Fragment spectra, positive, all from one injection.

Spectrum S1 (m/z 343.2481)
(81.0700, 208) C6H9+|(93.0699, 273) C7H9+|(95.0855, 229) C7H11+|(97.0648, 45) C6H9O+|(107.0855, 268) C8H11+|(109.1012, 88) C8H13+|(135.1168, 355) C10H15+|(141.0909, 99) C8H13O2+|(153.1274, 999) C10H17O+|(159.1016, 168) C8H15O3+|(173.1173, 171) C9H17O3+
ID: Ion formula C19H35O5+; adduct and structure open. Estimated probability 0.93. RT 618 s.

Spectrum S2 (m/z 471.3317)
(87.0442, 85) C4H7O2+|(89.0598, 999)|(93.0699, 90) C7H9+|(121.0648, 698) C8H9O+|(133.0859, 622)|(147.0804, 169) C10H11O+|(149.0962, 49) C10H13O+|(165.0911, 461) C10H13O2+|(177.1125, 128)|(209.1172, 159) C12H17O3+|(233.1901, 296) C16H25O+|(277.2164, 345) C18H29O2+|(315.1803, 49) C16H27O6+|(359.2065, 253) C18H31O7+
ID: Ion formula C26H47O7+; adduct and structure open. Class: Benzene and substituted derivatives. Estimated probability 0.99. RT 630 s.

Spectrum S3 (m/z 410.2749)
(83.0493, 142) C5H7O+|(89.0598, 274) C4H9O2+|(99.0441, 999) C5H7O2+|(101.0597, 50) C5H9O2+|(107.0703, 48) C4H11O3+|(115.0754, 482) C6H11O2+|(143.0703, 142) C7H11O3+|(163.1329, 114) C8H19O3+|(392.3318, 43)
ID: C19H40NO8+; most likely C19H36O8 as [M+NH4]+. No structure assigned. Estimated probability 0.95. RT 590 s.

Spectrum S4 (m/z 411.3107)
(81.0701, 155) C6H9+|(91.0542, 78) C7H7+|(93.0700, 293) C7H9+|(99.0806, 84) C6H11O+|(105.0699, 104) C8H9+|(107.0856, 203) C8H11+|(109.1014, 106) C8H13+|(127.1118, 236) C8H15O+|(133.1013, 855) C10H13+|(135.1170, 91) C10H15+|(151.1120, 350) C10H15O+|(243.1957, 999) C14H27O3+|(271.1910, 160) C15H27O4+|(393.3024, 86)
ID: Best ion formula, uncertain: C24H43O5+. Estimated probability 0.84. RT 670 s.

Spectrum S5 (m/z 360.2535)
(81.0700, 79) C6H9+|(99.0805, 56) C6H11O+|(145.1223, 40) C8H17O2+|(206.1176, 284) C12H16NO2+|(243.1956, 999) C14H27O3+|(261.2061, 72)|(360.2534, 132) precursor
ID: Ion formula C22H34NO3+; adduct and structure open. Estimated probability 0.98. RT 641 s.

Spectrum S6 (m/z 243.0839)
(211.0576, 82) C14H11S+ (loss of CH4O)|(226.0812, 999) C15H14S+•|(243.0840, 662) precursor
ID: C15H15OS+; most likely C15H14OS as [M+H]+. No structure assigned. Estimated probability 0.90. RT 549 s.
Candidates for C15H14OS [M+H]+, with the chance of each: 9,9-dimethylthioxanthene 10-oxide, CC1(C)c2ccccc2S(=O)c2ccccc21, p=0.10; 2,7-dimethyl-9H-thioxanthene 10-oxide, Cc1ccc2c(c1)Cc1cc(C)ccc1S2=O, p=0.07; 2-ethyl-8-methyldibenzothiophene 5-oxide, CCc1ccc2c(c1)-c1cc(C)ccc1S2=O, p=0.04; 1,2-dimethyl-9H-thioxanthene 10-oxide, Cc1ccc2c(c1C)Cc1ccccc1S2=O, p=0.04; other, p=0.75

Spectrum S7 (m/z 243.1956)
(79.0546, 53) C6H7+|(81.0701, 209) C6H9+|(83.0857, 26) C6H11+|(95.0855, 46) C7H11+|(99.0805, 168) C6H11O+|(99.1168, 69) C7H15+|(105.0700, 27) C8H9+|(109.1013, 39) C8H13+|(145.1020, 27) C11H13+ (loss of C3H14O3)|(145.1224, 148) C8H17O2+ (loss of C6H10O)|(173.0962, 25)|(183.1172, 25)|(225.1657, 25)|(243.1961, 999) precursor
ID: Ion formula C14H27O3+; adduct and structure open. Estimated probability 0.99. RT 642 s.

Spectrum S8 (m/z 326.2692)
(81.0700, 56) C6H9+|(95.0855, 52) C7H11+|(109.1012, 316) C8H13+|(119.0856, 41) C9H11+|(139.1118, 77) C9H15O+|(147.0805, 44) C10H11O+|(155.1067, 329) C9H15O2+|(156.1384, 99) C9H18NO+|(172.1332, 999) C9H18NO2+|(173.1173, 485) C9H17O3+|(174.1489, 85) C9H20NO2+|(186.2216, 41) C12H28N+|(281.1934, 212)
ID: Ion formula C19H36NO3+; adduct and structure open. Estimated probability 0.98. RT 621 s.

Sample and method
Source given for the study: environmental samples
Mass spectrometer: Q Exactive
Study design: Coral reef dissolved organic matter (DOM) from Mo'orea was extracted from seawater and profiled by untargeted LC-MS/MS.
Setting: coral reef, Mo'orea
Method: Q Exactive LC-MS/MS, PPL extract
Material: seawater DOM (PPL extract)
Title: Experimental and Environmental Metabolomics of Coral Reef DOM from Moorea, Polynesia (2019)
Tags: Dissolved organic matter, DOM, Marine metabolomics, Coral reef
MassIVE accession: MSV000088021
